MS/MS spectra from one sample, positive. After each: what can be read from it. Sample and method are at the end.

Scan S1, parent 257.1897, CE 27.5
257.1898	100	precursor
199.1480	36	C15H19+ (loss of C3H6O)
173.1325	29	C13H17+ (loss of C5H8O)
159.1167	22	C12H15+ (loss of C6H10O)
157.1012	24	C12H13+
145.1011	18	C11H13+
143.0856	20	C11H11+
121.1013	58	C9H13+
119.0857	20	C9H11+
105.0702	21	C8H9+
Interpretation: The ion is C18H25O+. Confidence 1.00.

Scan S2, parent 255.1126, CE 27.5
255.1126	100	precursor
240.0890	29	C14H12N2O2+•
227.1174	50	C14H15N2O+ (loss of CO)
227.0830	20
212.0923	20
211.0860	23	C13H11N2O+ (loss of C2H4O)
199.1229	20	C13H15N2+ (loss of C2O2)
135.1167	16
98.9845	15
93.0702	16	C7H9+
Interpretation: C15H15N2O2+; most likely C15H14N2O2 as [M+H]+. No structure assigned. Confidence 0.71.

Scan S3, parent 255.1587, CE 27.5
219.1375	22	C14H19O2+ (loss of 2 H2O)
177.1270	17	C12H17O+ (loss of C2H6O3)
135.1166	18	C10H15+
123.1169	100	C9H15+
115.0391	46	C5H7O3+
113.0599	43	C6H9O2+
107.0858	85	C8H11+
98.9845	29
87.0445	33	C4H7O2+
81.0704	43	C6H9+
Interpretation: The ion is C14H23O4+. Confidence 0.98.

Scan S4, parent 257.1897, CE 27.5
257.1899	96	precursor
199.1480	39	C15H19+ (loss of C3H6O)
157.1012	21	C12H13+
145.1011	31	C11H13+
143.0855	23	C11H11+
135.0804	20	C9H11O+
131.0856	25	C10H11+
121.1013	100	C9H13+
119.0857	24	C9H11+
105.0702	33	C8H9+
Interpretation: The ion is C18H25O+. Class: Prenol lipids. Confidence 1.00.

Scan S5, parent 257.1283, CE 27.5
257.1283	100	precursor
242.1048	28	C14H14N2O2+•
241.0967	18	C14H13N2O2+ (loss of CH4)
229.1332	58	C14H17N2O+ (loss of CO)
229.0980	22	C13H13N2O2+ (loss of C2H4)
228.0885	20	C13H12N2O2+•
213.1016	11	C13H13N2O+ (loss of C2H4O)
212.1071	16	C14H14NO+ (loss of CH3NO)
201.1384	15	C13H17N2+ (loss of C2O2)
200.0940	15	C12H12N2O+•
Interpretation: The ion is C15H17N2O2+. Confidence 1.00.

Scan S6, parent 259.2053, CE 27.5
259.2055	100	precursor
201.1636	32	C15H21+ (loss of C3H6O)
175.1480	88	C13H19+ (loss of C5H8O)
161.1323	38	C12H17+ (loss of C6H10O)
159.1169	35	C12H15+
145.1011	41	C11H13+
133.1011	41	C10H13+
119.0857	63	C9H11+
105.0701	30	C8H9+
69.0706	37	C5H9+
Interpretation: The ion is C18H27O+. Class: Prenol lipids. Confidence 1.00.

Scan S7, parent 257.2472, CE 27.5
123.1169	19	C9H15+
109.1014	45	C8H13+
97.1016	33	C7H13+
95.0860	92	C7H11+
83.0861	44	C6H11+
81.0705	100	C6H9+
69.0706	56	C5H9+
67.0550	71	C5H7+
57.0707	15	C4H9+
55.0550	39	C4H7+
Interpretation: The ion is C16H33O2+. Confidence 1.00.
Ranked candidates for C16H32O2 [M+H]+: 16-hydroxyhexadecan-2-one, CC(=O)CCCCCCCCCCCCCCO (9%) | OCCCCCCC=CCCCCCCCCO (in silico) (8%) | not listed (83%)

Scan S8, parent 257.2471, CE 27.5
123.1169	18	C9H15+
109.1015	49	C8H13+
97.1015	32	C7H13+
95.0860	100	C7H11+
83.0861	54	C6H11+
81.0704	88	C6H9+
69.0706	56	C5H9+
67.0550	65	C5H7+
57.0706	14	C4H9+
55.0550	45	C4H7+
Interpretation: The ion is C16H33O2+. Class: Fatty Acyls. Confidence 1.00.
Ranked candidates for C16H32O2 [M+H]+: 16-hydroxyhexadecan-2-one, CC(=O)CCCCCCCCCCCCCCO (9%) | OCCCCCCC=CCCCCCCCCO (in silico) (8%) | not listed (83%)

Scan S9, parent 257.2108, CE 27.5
257.2115	100	precursor
183.1741	16	C12H23O+ (loss of C3H6O2)
109.1015	26	C8H13+
95.0860	41	C7H11+
85.1018	23	C6H13+
81.0705	22	C6H9+
71.0862	33	C5H11+
67.0550	22	C5H7+
57.0707	81	C4H9+
57.0344	28	C3H5O+
Interpretation: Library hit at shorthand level: MG 12:0 | C15H30O4 | [M+H-H2O]+. Class: monoacylglycerol.

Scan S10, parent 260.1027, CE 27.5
260.1031	53	precursor
243.0764	43	C13H11N2O3+ (loss of NH3)
214.0972	100	C12H12N3O+ (loss of CH2O2)
197.0708	62	C12H9N2O+ (loss of CH5NO2)
187.0865	34	C11H11N2O+ (loss of C2H3NO2)
174.0786	29	C10H10N2O+•
171.0552	30	C10H7N2O+ (loss of C3H7NO2)
169.0760	43	C11H9N2+ (loss of C2H5NO3)
146.0599	36	C9H8NO+
86.0969	23
Interpretation: C13H14N3O3+; most likely C13H13N3O3 as [M+H]+. No structure assigned. Class: Indoles and derivatives. Confidence 0.98.

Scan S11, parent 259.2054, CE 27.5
259.2054	100	precursor
173.1324	47	C13H17+ (loss of C5H10O)
159.1168	73	C12H15+
145.1012	34	C11H13+
133.1011	41	C10H13+
131.0856	48	C10H11+
119.0856	48	C9H11+
117.0700	49	C9H9+
105.0703	56	C8H9+
91.0548	32	C7H7+
Interpretation: The ion is C18H27O+. Class: Fatty Acyls. Confidence 1.00.

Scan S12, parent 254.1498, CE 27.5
254.1491	100	precursor
208.1443	60	C11H18N3O+ (loss of CH2O2)
190.1339	18	C11H16N3+ (loss of CH2O2 + H2O)
163.1229	43	C10H15N2+ (loss of C2H5NO3)
121.0843	25
110.0715	87	C5H8N3+
98.9842	16
95.0608	26	C5H7N2+
83.0610	17	C4H7N2+
81.0705	16	C6H9+
Interpretation: C12H20N3O3+; most likely C12H19N3O3 as [M+H]+. No structure assigned. Class: Carboxylic acids and derivatives. Confidence 0.97.

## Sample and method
Organism listed for the study: Cyperus rotundus
Instrument: Q Exactive
Data set: Reference metabolome of Cyperus rotundus, several tissues, redundant spectra removed
